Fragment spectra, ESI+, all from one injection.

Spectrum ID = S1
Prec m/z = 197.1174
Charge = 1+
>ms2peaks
91.0547  5 "C7H7+ loss of C4H10O3" | 93.0704  12 "C7H9+ loss of C4H8O3" | 105.0702  9 "C8H9+ loss of C3H8O3" | 107.0859  41 "C8H11+ loss of C3H6O3"
119.0858  4 "C9H11+ loss of C2H6O3" | 121.0649  5 "C8H9O+ loss of C3H8O2" | 133.1012  43 "C10H13+ loss of CH2O2 + H2O" | 135.1169  52 "C10H15+ loss of CH2O3"
151.1117  4 "C10H15O+ loss of CH2O2" | 161.0961  29 "C11H13O+ loss of 2 H2O" | 179.1066  100 "C11H15O2+ loss of H2O" | 197.1172  94 "precursor"
ID: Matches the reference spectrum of Loliolide. Formula C11H16O3, ion [M+H]+, structure CC1(C)CC(O)CC2(C)OC(=O)C=C12. Class: Organoheterocyclic compounds > Benzofurans. Elutes at 95 s.

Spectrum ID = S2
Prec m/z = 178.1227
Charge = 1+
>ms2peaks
58.0660  13 "C3H8N+ loss of C8H8O" | 91.0547  12 "C7H7+ loss of C4H9NO" | 105.0702  83 "C8H9+ loss of C3H7NO" | 107.0002  5
116.0054  17 | 119.0492  35 "C8H7O+ loss of C3H9N" | 136.1119  55 "C9H14N+ loss of C2H2O" | 146.0069  3
178.1224  100 "precursor"
ID: Ion C11H16NO+, likely [M+H]+ of C11H15NO; structure open. Likely class: Benzene and substituted derivatives. Elutes at 132 s.

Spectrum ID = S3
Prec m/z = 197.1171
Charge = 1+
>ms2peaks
91.0545  4 "C7H7+ loss of C4H10O3" | 93.0705  10 "C7H9+ loss of C4H8O3" | 105.0703  6 "C8H9+ loss of C3H8O3" | 107.0859  31 "C8H11+ loss of C3H6O3"
133.1013  35 "C10H13+ loss of CH2O2 + H2O" | 135.1170  44 "C10H15+ loss of CH2O3" | 151.1120  4 "C10H15O+ loss of CH2O2" | 161.0961  23 "C11H13O+ loss of 2 H2O"
179.1067  89 "C11H15O2+ loss of H2O" | 197.1173  100 "precursor"
ID: Putatively Loliolide (C11H16O3, [M+H]+): O=C1C=C2C(C)(C)CC(O)CC2(C)O1. Belongs to Organoheterocyclic compounds > Benzofurans. Elutes at 98 s.

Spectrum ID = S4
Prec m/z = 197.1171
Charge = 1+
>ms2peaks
93.0703  11 "C7H9+ loss of C4H8O3" | 105.0702  6 "C8H9+ loss of C3H8O3" | 107.0858  36 "C8H11+ loss of C3H6O3" | 119.0859  5 "C9H11+ loss of C2H6O3"
133.1011  37 "C10H13+ loss of CH2O2 + H2O" | 135.1168  51 "C10H15+ loss of CH2O3" | 161.0959  26 "C11H13O+ loss of 2 H2O" | 179.1064  100 "C11H15O2+ loss of H2O"
197.1170  84 "precursor"
ID: Level 2: Loliolide | C11H16O3 | [M+H]+ | CC1(C)CC(O)CC2(C)OC(=O)C=C12. (Benzofurans). Elutes at 88 s.

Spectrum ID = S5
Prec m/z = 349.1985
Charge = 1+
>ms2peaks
56.0668  3 | 105.0698  3 "C8H9+" | 233.1147  15 "C12H18NaO3+ loss of C6H12O2" | 261.1462  17 "C14H22NaO3+ loss of C4H8O2"
294.9537  3 | 317.1720  58 "C17H26NaO4+ loss of CH4O" | 331.1872  6 "C18H28NaO4+ loss of H2O" | 349.1988  100 "precursor"
ID: Ion C18H30NaO5+, likely [M+Na]+ of C18H30O5; structure open. Elutes at 149 s.

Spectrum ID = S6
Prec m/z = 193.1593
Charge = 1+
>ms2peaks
69.0709  5 "C5H9+ loss of C8H12O" | 81.0708  7 "C6H9+ loss of C7H12O" | 91.0549  8 "C7H7+ loss of C6H14O" | 93.0707  74 "C7H9+ loss of C6H12O"
95.0863  8 "C7H11+ loss of C6H10O" | 105.0704  8 "C8H9+ loss of C5H12O" | 107.0862  54 "C8H11+ loss of C5H10O" | 109.1018  4 "C8H13+ loss of C5H8O"
119.0861  18 "C9H11+ loss of C4H10O" | 133.1015  15 "C10H13+ loss of C3H8O" | 135.1172  100 "C10H15+ loss of C3H6O" | 175.1485  14 "C13H19+ loss of H2O"
193.1595  4 "precursor"
ID: Ion C13H21O+, likely [M+H]+ of C13H20O; structure open. Elutes at 167 s.
Structure candidates for C13H20O [M+H]+, most likely first: Ionone, CC(=O)C=CC1C(C)=CCCC1(C)C: 0.09; 1-(3-methyl-6-prop-1-en-2-ylcyclohex-2-en-1-yl)propan-2-one, C=C(C)C1CCC(C)=CC1CC(C)=O: 0.05; pseudoionone, CC(=O)C=CC=C(C)CCC=C(C)C: 0.04; other: 0.82

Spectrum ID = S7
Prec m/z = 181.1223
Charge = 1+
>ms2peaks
81.0705  2 "C6H9+ loss of C5H8O2" | 84.9603  3 | 93.0704  4 "C7H9+ loss of C4H8O2" | 95.0860  6 "C7H11+ loss of C4H6O2"
107.0858  11 "C8H11+ loss of C3H6O2" | 121.1014  7 "C9H13+ loss of C2H4O2" | 123.0805  2 "C8H11O+ loss of C3H6O" | 125.0598  2 "C7H9O2+ loss of C4H8"
135.1168  22 "C10H15+ loss of CH2O2" | 139.0752  4 "C8H11O2+ loss of C3H6" | 145.1012  5 "C11H13+ loss of 2 H2O" | 153.1274  1 "C10H17O+ loss of CO"
163.1116  17 "C11H15O+ loss of H2O" | 181.1221  100 "precursor"
ID: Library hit: Dihydroactinidiolide; C11H16O2; [M+H]+; C1(C)(C)CCCC2(C)OC(=O)C=C12. (Benzofurans). Elutes at 165 s.

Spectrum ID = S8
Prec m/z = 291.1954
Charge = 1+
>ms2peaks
81.0705  23 "C6H9+" | 93.0703  26 "C7H9+ loss of C11H18O3" | 107.0859  26 "C8H11+ loss of C10H16O3" | 109.0650  42 "C7H9O+ loss of C11H18O2"
111.0807  23 "C7H11O+ loss of C11H16O2" | 119.0855  22 "C9H11+ loss of C9H16O3" | 131.0854  23 "C10H11+ loss of C8H16O3" | 135.0805  29 "C9H11O+ loss of C9H16O2"
145.1013  27 "C11H13+ loss of C7H14O3" | 151.0753  75 "C9H11O2+ loss of C9H16O" | 207.1380  38 "C13H19O2+ loss of C5H8O" | 233.1538  27 "C15H21O2+ loss of C3H6O"
273.1846  55 "C18H25O2+ loss of H2O" | 291.1949  100 "precursor"
ID: Composition C18H27O3+; not identified further. Elutes at 175 s.

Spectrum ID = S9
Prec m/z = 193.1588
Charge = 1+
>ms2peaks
81.0704  7 "C6H9+ loss of C7H12O" | 93.0703  28 "C7H9+ loss of C6H12O" | 95.0859  9 "C7H11+ loss of C6H10O" | 105.0702  7 "C8H9+ loss of C5H12O"
107.0858  36 "C8H11+ loss of C5H10O" | 111.0808  6 "C7H11O+ loss of C6H10" | 119.0857  22 "C9H11+ loss of C4H10O" | 123.1171  6 "C9H15+ loss of C4H6O"
133.1011  36 "C10H13+ loss of C3H8O" | 135.1167  100 "C10H15+ loss of C3H6O" | 137.0960  5 "C9H13O+ loss of C4H8" | 147.1167  6 "C11H15+ loss of C2H6O"
175.1480  46 "C13H19+ loss of H2O" | 193.1584  31 "precursor"
ID: Composition C13H21O+; not identified further. Elutes at 173 s.

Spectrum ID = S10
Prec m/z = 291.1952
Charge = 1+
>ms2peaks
67.0548  15 "C5H7+" | 79.0547  20 "C6H7+" | 81.0703  22 "C6H9+" | 91.0546  24 "C7H7+"
93.0702  19 "C7H9+ loss of C11H18O3" | 105.0700  20 "C8H9+ loss of C10H18O3" | 119.0853  23 "C9H11+ loss of C9H16O3" | 131.0854  26 "C10H11+ loss of C8H16O3"
133.1010  28 "C10H13+ loss of C8H14O3" | 145.1007  27 "C11H13+ loss of C7H14O3" | 151.0750  21 | 245.1900  18 "C17H25O+ loss of CH2O2"
273.1843  100 "C18H25O2+ loss of H2O" | 291.1948  53 "precursor"
ID: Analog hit: Prostaglandin A1 | CCCCCC(O)C=CC1C=CC(=O)C1CCCCCCC(=O)O | [M+H-H2O]+ | delta -28.0313 | -C2H4. That gives C18H27O3+. The link is tentative. Elutes at 170 s.

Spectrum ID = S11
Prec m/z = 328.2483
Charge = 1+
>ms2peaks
81.0707  26 "C6H9+" | 85.0656  28 "C5H9O+" | 91.0550  20 "C7H7+" | 93.0706  90 "C7H9+"
95.0498  27 "C6H7O+" | 95.0862  59 "C7H11+" | 105.0703  39 "C8H9+" | 107.0860  55 "C8H11+"
119.0859  100 "C9H11+" | 133.1016  47 "C10H13+ loss of C8H21NO4" | 135.1169  54 "C10H15+ loss of C8H19NO4" | 137.0963  72 "C9H13O+ loss of C9H21NO3"
145.1014  37 "C11H13+ loss of C7H21NO4" | 159.1170  50 "C12H15+ loss of C6H19NO4"
ID: Ion C18H34NO4+, likely [M+NH4]+ of C18H30O4; structure open. Likely class: Prenol lipids. Elutes at 186 s.

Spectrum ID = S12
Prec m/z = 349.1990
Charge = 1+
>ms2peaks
233.1141  5 | 261.1458  60 "C14H22NaO3+ loss of C4H8O2" | 317.1717  25 "C17H26NaO4+ loss of CH4O" | 331.1902  3 "C18H28NaO4+ loss of H2O"
349.1984  100 "precursor"
ID: Ion C18H30NaO5+, likely [M+Na]+ of C18H30O5; structure open. Elutes at 146 s.
Structure candidates for C18H30O5 [M+Na]+, most likely first: CCC=CC=CCCCC1(OC)CCC(C(C)C(=O)OC)OO1: 0.14; other: 0.86

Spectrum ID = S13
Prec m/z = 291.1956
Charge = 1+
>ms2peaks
81.0705  23 "C6H9+" | 93.0704  26 "C7H9+ loss of C11H18O3" | 107.0858  22 "C8H11+ loss of C10H16O3" | 109.0651  21 "C7H9O+ loss of C11H18O2"
111.0807  40 "C7H11O+ loss of C11H16O2" | 123.0808  24 "C8H11O+ loss of C10H16O2" | 151.0753  82 "C9H11O2+ loss of C9H16O" | 189.1271  24 "C13H17O+ loss of C5H10O2"
191.1435  23 "C13H19O+ loss of C5H8O2" | 207.1380  49 "C13H19O2+ loss of C5H8O" | 217.1200  33 | 233.1535  74 "C15H21O2+ loss of C3H6O"
273.1842  39 "C18H25O2+ loss of H2O" | 291.1950  100 "precursor"
ID: Composition C18H27O3+; not identified further. Elutes at 183 s.

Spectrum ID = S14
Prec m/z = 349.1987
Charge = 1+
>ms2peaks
61.0727  3 | 81.0703  3 "C6H9+" | 131.0848  3 | 150.9417  3
165.0883  34 "C8H14NaO2+ loss of C10H16O3" | 217.1179  3 | 254.1142  3 | 261.1455  6 "C14H22NaO3+ loss of C4H8O2"
262.1530  3 | 273.1441  3 | 291.1575  4 "C15H24NaO4+ loss of C3H6O" | 317.1719  21 "C17H26NaO4+ loss of CH4O"
331.1889  5 "C18H28NaO4+ loss of H2O" | 349.1987  100 "precursor"
ID: Ion C18H30NaO5+, likely [M+Na]+ of C18H30O5; structure open. Elutes at 173 s.

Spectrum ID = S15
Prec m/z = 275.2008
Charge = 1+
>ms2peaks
67.0550  11 "C5H7+" | 69.0705  8 "C5H9+" | 91.0548  20 "C7H7+ loss of C11H20O2" | 93.0702  14 "C7H9+ loss of C11H18O2"
95.0862  13 "C7H11+ loss of C11H16O2" | 105.0705  32 "C8H9+ loss of C10H18O2" | 107.0859  14 "C8H11+ loss of C10H16O2" | 119.0858  31 "C9H11+ loss of C9H16O2"
133.1014  31 "C10H13+ loss of C8H14O2" | 145.1013  17 "C11H13+ loss of C7H14O2" | 147.1166  29 "C11H15+ loss of C7H12O2" | 159.1168  12 "C12H15+ loss of C6H12O2"
257.1899  22 "C18H25O+ loss of H2O" | 275.2006  100 "precursor"
ID: Composition C18H27O2+; not identified further. Likely class: Fatty Acyls. Elutes at 183 s.

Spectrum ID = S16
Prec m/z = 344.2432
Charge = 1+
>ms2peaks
67.0550  42 "C5H7+" | 69.0706  76 "C5H9+" | 71.0498  40 "C4H7O+" | 79.0548  53 "C6H7+"
81.0705  60 "C6H9+" | 93.0701  70 "C7H9+" | 95.0497  47 "C6H7O+" | 95.0857  45 "C7H11+"
97.0651  100 "C6H9O+" | 105.0700  37 "C8H9+" | 107.0859  36 "C8H11+" | 109.0649  37 "C7H9O+"
115.0756  65 "C6H11O2+" | 119.0852  36 "C9H11+"
ID: Ion C18H34NO5+, likely [M+NH4]+ of C18H30O5; structure open. Elutes at 179 s.

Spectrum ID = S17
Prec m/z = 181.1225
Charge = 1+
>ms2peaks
81.0707  2 "C6H9+ loss of C5H8O2" | 84.9606  3 | 93.0706  5 "C7H9+ loss of C4H8O2" | 95.0862  6 "C7H11+ loss of C4H6O2"
107.0861  10 "C8H11+ loss of C3H6O2" | 121.1016  7 "C9H13+ loss of C2H4O2" | 123.0807  1 "C8H11O+ loss of C3H6O" | 125.0600  2 "C7H9O2+ loss of C4H8"
135.1171  21 "C10H15+ loss of CH2O2" | 139.0757  4 "C8H11O2+ loss of C3H6" | 145.1013  5 "C11H13+ loss of 2 H2O" | 153.1276  1 "C10H17O+ loss of CO"
163.1119  17 "C11H15O+ loss of H2O" | 181.1225  100 "precursor"
ID: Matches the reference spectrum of Dihydroactinidiolide. Formula C11H16O2, ion [M+H]+, structure CC1(C)CCCC2(C)OC(=O)C=C12. Belongs to Organoheterocyclic compounds / Benzofurans. Elutes at 168 s.

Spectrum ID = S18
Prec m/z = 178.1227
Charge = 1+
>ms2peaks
58.0661  22 "C3H8N+ loss of C8H8O" | 91.0548  22 "C7H7+ loss of C4H9NO" | 119.0495  59 "C8H7O+ loss of C3H9N" | 129.9530  3
178.1227  100 "precursor"
ID: Composition C11H16NO+; not identified further. Likely class: Benzene and substituted derivatives. Elutes at 9 s.
Structure candidates for C11H16NO [M]+, most likely first: (3-formylphenyl)methyl-trimethylazanium, C[N+](C)(C)Cc1cccc(C=O)c1: 0.34; (2-formylphenyl)methyl-trimethylazanium, C[N+](C)(C)Cc1ccccc1C=O: 0.27; trimethyl(phenacyl)azanium, C[N+](C)(C)CC(=O)c1ccccc1: 0.16; (4-formylphenyl)methyl-trimethylazanium, C[N+](C)(C)Cc1ccc(C=O)cc1: 0.04; other: 0.19

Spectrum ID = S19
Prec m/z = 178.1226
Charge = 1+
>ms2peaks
105.0702  100 "C8H9+ loss of C3H7NO" | 116.0055  5 | 119.0493  9 "C8H7O+ loss of C3H9N" | 136.1120  58 "C9H14N+ loss of C2H2O"
178.1225  49 "precursor"
ID: Ion C11H16NO+, likely [M+H]+ of C11H15NO; structure open. Likely class: Benzene and substituted derivatives. Elutes at 129 s.

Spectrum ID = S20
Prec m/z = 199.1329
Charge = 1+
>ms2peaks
57.0708  7 "C4H9+ loss of C7H10O3" | 83.0499  6 "C5H7O+ loss of C6H12O2" | 85.0655  5 "C5H9O+ loss of C6H10O2" | 93.0705  7 "C7H9+ loss of C4H10O3"
95.0861  10 "C7H11+ loss of C4H8O3" | 107.0859  15 "C8H11+ loss of C3H8O3" | 111.0444  100 "C6H7O2+ loss of C5H12O" | 125.0599  25 "C7H9O2+ loss of C4H10O"
135.0806  14 "C9H11O+ loss of C2H8O2" | 135.1169  21 "C10H15+ loss of CH2O2 + H2O" | 145.1012  17 "C11H13+ loss of 3 H2O" | 153.1275  6 "C10H17O+ loss of CH2O2"
163.1117  27 "C11H15O+ loss of 2 H2O" | 181.1223  44 "C11H17O2+ loss of H2O"
ID: Composition C11H19O3+; not identified further. Elutes at 177 s.

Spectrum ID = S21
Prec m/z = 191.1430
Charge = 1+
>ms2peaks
71.0499  49 "C4H7O+ loss of C9H12" | 85.0654  21 "C5H9O+ loss of C8H10" | 93.0704  14 "C7H9+ loss of C6H10O" | 105.0701  24 "C8H9+ loss of C5H10O"
107.0858  54 "C8H11+ loss of C5H8O" | 109.1014  48 "C8H13+ loss of C5H6O" | 121.1013  71 "C9H13+ loss of C4H6O" | 123.0805  47 "C8H11O+ loss of C5H8"
131.0854  36 "C10H11+ loss of C3H8O" | 133.1011  41 "C10H13+ loss of C3H6O" | 135.0803  26 "C9H11O+ loss of C4H8" | 147.1164  22 "C11H15+ loss of C2H4O"
173.1324  53 "C13H17+ loss of H2O" | 191.1428  100 "precursor"
ID: Composition C13H19O+; not identified further. Elutes at 147 s.
Structure candidates for C13H18O [M+H]+, most likely first: 4-(2,6,6-trimethylcyclohex-2-en-1-ylidene)but-3-en-2-one, CC(=O)C=C=C1C(C)=CCCC1(C)C: 0.25; 4-(6,6-dimethyl-2-bicyclo[3.1.1]hept-2-enyl)but-3-en-2-one, CC(=O)C=CC1=CCC2CC1C2(C)C: 0.07; 6,10-dimethylundeca-3,5,7,9-tetraen-2-one, CC(=O)C=CC=C(C)C=CC=C(C)C: 0.04; CC(=O)C=CC1=C(C)CC2C1C2(C)C: 0.04; other: 0.60

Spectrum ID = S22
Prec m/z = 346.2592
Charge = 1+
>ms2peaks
67.0551  39 "C5H7+" | 81.0706  30 "C6H9+" | 93.0704  17 "C7H9+" | 95.0860  22 "C7H11+"
107.0860  32 "C8H11+" | 109.1016  54 "C8H13+" | 125.0964  16 "C8H13O+" | 155.1067  30 "C9H15O2+ loss of C9H21NO3"
173.1175  100 "C9H17O3+ loss of C9H19NO2" | 189.1122  18 "C9H17O4+ loss of C9H19NO" | 195.1382  22 | 213.1485  21 "C12H21O3+ loss of C6H15NO2"
275.2006  64 "C18H27O2+ loss of H9NO3" | 293.2106  29 "C18H29O3+ loss of 2 H2O + NH3"
ID: Ion C18H36NO5+, likely [M+NH4]+ of C18H32O5; structure open. Likely class: Fatty Acyls. Elutes at 153 s.

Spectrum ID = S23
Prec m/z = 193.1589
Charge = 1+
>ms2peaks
69.0710  5 "C5H9+ loss of C8H12O" | 81.0707  7 "C6H9+ loss of C7H12O" | 91.0548  8 "C7H7+ loss of C6H14O" | 93.0704  78 "C7H9+ loss of C6H12O"
95.0858  7 "C7H11+ loss of C6H10O" | 105.0703  10 "C8H9+ loss of C5H12O" | 107.0859  50 "C8H11+ loss of C5H10O" | 119.0857  20 "C9H11+ loss of C4H10O"
123.1173  6 "C9H15+ loss of C4H6O" | 133.1013  18 "C10H13+ loss of C3H8O" | 135.1169  100 "C10H15+ loss of C3H6O" | 147.1167  4 "C11H15+ loss of C2H6O"
175.1481  17 "C13H19+ loss of H2O" | 193.1587  5 "precursor"
ID: Ion C13H21O+, likely [M+H]+ of C13H20O; structure open. Elutes at 184 s.
Structure candidates for C13H20O [M+H]+, most likely first: Ionone, CC(=O)C=CC1C(C)=CCCC1(C)C: 0.09; 1-(3-methyl-6-prop-1-en-2-ylcyclohex-2-en-1-yl)propan-2-one, C=C(C)C1CCC(C)=CC1CC(C)=O: 0.05; pseudoionone, CC(=O)C=CC=C(C)CCC=C(C)C: 0.04; other: 0.82

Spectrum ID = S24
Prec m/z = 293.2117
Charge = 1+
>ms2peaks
67.0551  29 "C5H7+" | 69.0705  18 "C5H9+" | 79.0549  28 "C6H7+" | 81.0704  42 "C6H9+"
93.0706  24 "C7H9+" | 95.0859  20 "C7H11+ loss of C11H18O3" | 105.0702  26 "C8H9+ loss of C10H20O3" | 107.0858  54 "C8H11+ loss of C10H18O3"
119.0857  23 "C9H11+ loss of C9H18O3" | 133.1010  25 "C10H13+ loss of C8H16O3" | 145.1013  17 "C11H13+ loss of C7H16O3" | 147.1170  26 "C11H15+ loss of C7H14O3"
275.2001  100 "C18H27O2+ loss of H2O" | 293.2118  28 "precursor"
ID: Composition C18H29O3+; not identified further. Likely class: Fatty Acyls. Elutes at 156 s.

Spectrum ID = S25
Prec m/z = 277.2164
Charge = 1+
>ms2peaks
81.0706  54 "C6H9+ loss of C12H20O2" | 93.0705  62 "C7H9+ loss of C11H20O2" | 95.0861  70 "C7H11+ loss of C11H18O2" | 105.0703  42 "C8H9+ loss of C10H20O2"
107.0859  69 "C8H11+ loss of C10H18O2" | 109.1016  100 "C8H13+ loss of C10H16O2" | 121.1014  72 "C9H13+ loss of C9H16O2" | 133.1012  55 "C10H13+ loss of C8H16O2"
145.1012  39 "C11H13+ loss of C7H16O2" | 173.1323  40 "C13H17+ loss of C5H12O2" | 201.1638  67 "C15H21+ loss of C3H8O2" | 241.1950  51 "C18H25+ loss of 2 H2O"
259.2056  61 "C18H27O+ loss of H2O" | 277.2160  67 "precursor"
ID: Composition C18H29O2+; not identified further. Elutes at 183 s.

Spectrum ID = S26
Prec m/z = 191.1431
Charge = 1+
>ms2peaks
71.0499  33 "C4H7O+ loss of C9H12" | 105.0703  17 "C8H9+ loss of C5H10O" | 107.0859  35 "C8H11+ loss of C5H8O" | 109.0651  70 "C7H9O+ loss of C6H10"
109.1015  69 "C8H13+ loss of C5H6O" | 121.1013  42 "C9H13+ loss of C4H6O" | 123.0806  32 "C8H11O+ loss of C5H8" | 131.0856  32 "C10H11+ loss of C3H8O"
133.1012  30 "C10H13+ loss of C3H6O" | 135.0805  63 "C9H11O+ loss of C4H8" | 147.1167  15 "C11H15+ loss of C2H4O" | 149.1325  12 "C11H17+ loss of C2H2O"
173.1325  44 "C13H17+ loss of H2O" | 191.1429  100 "precursor"
ID: Composition C13H19O+; not identified further. Elutes at 134 s.

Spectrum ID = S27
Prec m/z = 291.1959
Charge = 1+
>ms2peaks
67.0552  17 "C5H7+" | 79.0551  19 "C6H7+" | 81.0707  31 "C6H9+" | 93.0707  18 "C7H9+ loss of C11H18O3"
105.0706  20 "C8H9+ loss of C10H18O3" | 107.0862  21 "C8H11+ loss of C10H16O3" | 109.0655  27 "C7H9O+ loss of C11H18O2" | 119.0860  28 "C9H11+ loss of C9H16O3"
131.0860  21 "C10H11+ loss of C8H16O3" | 135.0810  34 "C9H11O+ loss of C9H16O2" | 145.1017  24 "C11H13+ loss of C7H14O3" | 147.0810  18 "C10H11O+ loss of C8H16O2"
273.1851  64 "C18H25O2+ loss of H2O" | 291.1957  100 "precursor"
ID: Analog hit: FA 18:2;O3 | [M+H-2H2O]+ | delta -2.0157 | -H2. That gives C18H27O3+. Treat the relationship as a lead only. Elutes at 188 s.

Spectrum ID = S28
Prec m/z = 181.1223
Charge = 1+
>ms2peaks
55.0551  15 "C4H7+ loss of C7H10O2" | 57.0708  11 "C4H9+ loss of C7H8O2" | 83.0498  9 "C5H7O+ loss of C6H10O" | 84.9603  19
93.0703  13 "C7H9+ loss of C4H8O2" | 95.0860  11 "C7H11+ loss of C4H6O2" | 107.0859  21 "C8H11+ loss of C3H6O2" | 111.0444  100 "C6H7O2+ loss of C5H10"
125.0599  31 "C7H9O2+ loss of C4H8" | 135.0804  19 "C9H11O+ loss of C2H6O" | 135.1168  22 "C10H15+ loss of CH2O2" | 145.1011  17 "C11H13+ loss of 2 H2O"
163.1117  19 "C11H15O+ loss of H2O" | 181.1221  39 "precursor"
ID: Composition C11H17O2+; not identified further. Elutes at 177 s.

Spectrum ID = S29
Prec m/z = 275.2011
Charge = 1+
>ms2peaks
81.0703  25 "C6H9+ loss of C12H18O2" | 91.0548  35 "C7H7+ loss of C11H20O2" | 93.0704  25 "C7H9+ loss of C11H18O2" | 95.0859  22 "C7H11+ loss of C11H16O2"
105.0703  64 "C8H9+ loss of C10H18O2" | 107.0859  21 "C8H11+ loss of C10H16O2" | 109.1016  30 "C8H13+ loss of C10H14O2" | 119.0856  53 "C9H11+ loss of C9H16O2"
131.0854  18 "C10H11+ loss of C8H16O2" | 133.1011  59 "C10H13+ loss of C8H14O2" | 145.1012  24 "C11H13+ loss of C7H14O2" | 147.1167  34 "C11H15+ loss of C7H12O2"
257.1903  18 "C18H25O+ loss of H2O" | 275.2001  100 "precursor"
ID: Composition C18H27O2+; not identified further. Likely class: Fatty Acyls. Elutes at 187 s.

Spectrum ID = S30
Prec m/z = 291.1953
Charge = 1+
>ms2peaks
79.0549  25 "C6H7+" | 81.0706  40 "C6H9+" | 91.0548  33 "C7H7+" | 93.0704  34 "C7H9+ loss of C11H18O3"
95.0861  29 "C7H11+ loss of C11H16O3" | 105.0704  28 "C8H9+ loss of C10H18O3" | 107.0860  29 "C8H11+ loss of C10H16O3" | 109.0651  28 "C7H9O+ loss of C11H18O2"
119.0858  37 "C9H11+ loss of C9H16O3" | 131.0857  33 "C10H11+ loss of C8H16O3" | 151.0756  36 | 207.1380  32
273.1848  77 "C18H25O2+ loss of H2O" | 291.1951  100 "precursor"
ID: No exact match. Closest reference: FA 18:2;O3 ([M+H-2H2O]+ 293.2111), shifted by -2.0157 (-H2). Ion formula C18H27O3+. Treat the relationship as a lead only. Elutes at 186 s.

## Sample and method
Sample origin: Acalypha siamensis
MS platform: Q Exactive
Preparation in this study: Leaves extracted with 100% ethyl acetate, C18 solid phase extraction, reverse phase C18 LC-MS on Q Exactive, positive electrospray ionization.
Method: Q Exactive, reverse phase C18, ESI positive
Material: leaves
Extract: ethyl acetate (100%)
Study: sdiv ecometabolomics toydataset
